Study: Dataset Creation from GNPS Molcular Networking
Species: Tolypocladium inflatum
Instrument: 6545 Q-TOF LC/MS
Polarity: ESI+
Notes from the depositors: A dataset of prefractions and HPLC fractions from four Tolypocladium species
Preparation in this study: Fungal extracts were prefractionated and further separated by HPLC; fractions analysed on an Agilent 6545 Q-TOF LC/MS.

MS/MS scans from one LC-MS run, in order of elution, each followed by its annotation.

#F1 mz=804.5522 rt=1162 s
{86.0957, 4} C5H12N+,{146.9830, 3},{184.0732, 18},{210.0856, 3},{222.0841, 2},{440.2198, 2},{576.5052, 1},{577.5122, 1},{599.5005, 2} C37H68NaO4+,{621.4844, 10},{622.4860, 4},{623.2842, 1},{623.4900, 3},{625.5076, 2},{745.4759, 13},{746.4837, 4},{747.4776, 3},{749.5042, 2},{804.5515, 100} precursor
Call: Composition C44H80NNaO8P+; not identified further. (p = 0.98)

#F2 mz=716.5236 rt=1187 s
{575.5042, 100} C37H67O4+,{576.5079, 53},{577.5102, 12}
Call: Fragments are those of a phosphatidylethanolamine. Mass fits PE 34:2, C39H74NO8P, as [M+H]+.

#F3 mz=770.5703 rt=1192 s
{184.0734, 100} C5H15NO4P+,{185.0756, 4},{770.5699, 46} precursor
Call: Ion C43H81NO8P+, likely [M+H]+ of C43H80NO8P; structure open. (p = 0.93)

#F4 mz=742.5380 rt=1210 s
{55.0550, 22} C4H7+,{67.0546, 58} C5H7+,{68.0567, 8},{69.0696, 40} C5H9+,{71.0494, 12} C4H7O+,{79.0538, 13} C6H7+,{80.0572, 12},{81.0705, 48} C6H9+,{83.0870, 22},{93.0708, 10} C7H9+,{95.0854, 32} C7H11+,{97.1031, 22},{109.1009, 31} C8H13+,{111.1142, 12},{121.1014, 14} C9H13+,{123.1169, 48} C9H15+,{135.1160, 17} C10H15+,{141.1235, 8},{142.0275, 9},{148.1187, 8},{149.1317, 10} C11H17+,{151.1454, 21},{154.1288, 7},{163.1473, 8} C12H19+,{165.1613, 7},{177.1575, 11},{205.1947, 8} C15H25+,{263.2370, 38} C18H31O+,{265.2523, 17} C18H33O+,{266.2568, 9},{306.2779, 8},{337.2728, 8},{339.2869, 18},{601.5199, 100} C39H69O4+,{602.5218, 72},{604.5339, 8}
Call: phosphatidylethanolamine; PE 36:3; C41H76NO8P; [M+H]+.

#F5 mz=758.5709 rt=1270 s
{60.0809, 5} C3H10N+,{86.0962, 8} C5H12N+,{125.0006, 8} C2H6O4P+,{184.0733, 100} C5H15NO4P+,{185.0745, 17},{758.5712, 62} precursor
Call: Level 3: PC 34:2 | C42H80NO8P | [M+H]+.

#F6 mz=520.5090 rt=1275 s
{55.0541, 18} C4H7+,{56.0494, 33} C3H6N+,{57.0699, 54} C4H9+,{60.0433, 12},{67.0547, 48} C5H7+,{68.0486, 11} C4H6N+,{69.0700, 12} C5H9+,{70.0652, 16} C4H8N+,{71.0683, 6},{71.0852, 21} C5H11+,{79.0532, 33},{80.0490, 6} C5H6N+,{81.0565, 25},{81.0692, 28} C6H9+,{82.0648, 100} C5H8N+,{83.0698, 24},{83.0833, 6},{84.0806, 12} C5H10N+,{86.0594, 13} C4H8NO+,{88.0768, 7},{91.0515, 8},{92.0579, 9},{93.0685, 7},{94.0649, 19} C6H8N+,{95.0857, 16} C7H11+,{96.0805, 41} C6H10N+,{184.0740, 13},{198.2200, 5},{264.2677, 64},{265.2740, 23}
Call: Cer 18:1;O2/16:0, C34H67NO3, [M+H-H2O]+; ceramide by its class-specific fragments.

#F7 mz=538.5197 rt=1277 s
{55.0182, 16} C3H3O+,{56.0565, 14},{57.0695, 33} C4H9+,{67.0539, 32} C5H7+,{69.0701, 23} C5H9+,{71.0852, 23} C5H11+,{73.0278, 14} C3H5O2+,{79.0533, 23},{80.0489, 14} C5H6N+,{82.0649, 100} C5H8N+,{83.0863, 24} C6H11+,{85.1001, 9},{93.0705, 17} C7H9+,{94.0725, 9},{95.0842, 25},{96.0800, 39} C6H10N+,{109.0881, 7},{252.2685, 4} C17H34N+,{264.2687, 77} C18H34N+,{266.2737, 5},{300.2731, 9}
Call: Ion C34H68NO3+, likely [M+H]+ of C34H67NO3; structure open. Likely class: Sphingolipids. (p = 1.00)

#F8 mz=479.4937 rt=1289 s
{55.0543, 2} C4H7+,{69.0706, 1} C5H9+,{71.0858, 5} C5H11+,{83.0860, 3} C6H11+,{85.1002, 1},{111.1163, 2} C8H15+,{186.2214, 17} C12H28N+,{187.2233, 4},{268.2992, 28} C18H38N+,{269.3036, 7},{479.4931, 100} precursor
Call: Ion C31H63N2O+, likely [M+H]+ of C31H62N2O; structure open. (p = 0.94).
Chance of each structure for C31H62N2O [M+H]+: CCCCCCCCC=CCCCCCCCCNC(=O)NCCCCCCCCCCCC (in silico): 0.18; none of these: 0.82

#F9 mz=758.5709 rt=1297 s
{184.0732, 100} C5H15NO4P+,{185.0744, 4},{478.3471, 4},{684.5574, 5},{758.5710, 48} precursor
Call: Level 3: PC 34:2 | C42H80NO8P | [M+H]+.

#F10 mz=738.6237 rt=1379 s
{57.0701, 8} C4H9+,{58.0653, 46} C3H8N+,{59.0730, 14},{85.0274, 5},{87.0436, 4} C4H7O2+,{100.1096, 5},{121.1008, 6} C9H13+,{130.0863, 6} C6H12NO2+,{131.0681, 7},{144.1006, 17},{162.1118, 5} C7H16NO3+,{173.0920, 6},{236.1491, 100} C10H22NO5+,{237.1526, 31},{456.3651, 5},{461.2006, 4},{482.3777, 8}
Call: [M+H]+ of DGTS 34:1, C44H83NO7 (rule-based lipid annotation). Sum composition; the individual chains are not resolved.

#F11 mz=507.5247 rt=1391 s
{71.0862, 2} C5H11+,{97.1011, 5} C7H13+,{98.1034, 2},{123.1170, 1} C9H15+,{137.1314, 1},{196.1663, 2},{214.2529, 6} C14H32N+,{215.2570, 4},{239.2373, 1} C16H31O+,{268.2994, 21} C18H38N+,{269.3030, 4},{409.4168, 1},{490.4375, 1},{507.5253, 100} precursor
Call: Ion C33H67N2O+, likely [M+H]+ of C33H66N2O; structure open. (p = 0.94).
Chance of each structure for C33H66N2O [M+H]+: CCCCCCCCC=CCCCCCCCCNC(=O)NCCCCCCCCCCCCCC (in silico): 0.20; none of these: 0.80

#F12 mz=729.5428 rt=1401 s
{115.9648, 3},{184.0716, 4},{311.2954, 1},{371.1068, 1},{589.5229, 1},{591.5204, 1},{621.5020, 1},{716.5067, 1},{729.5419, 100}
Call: Unassigned.
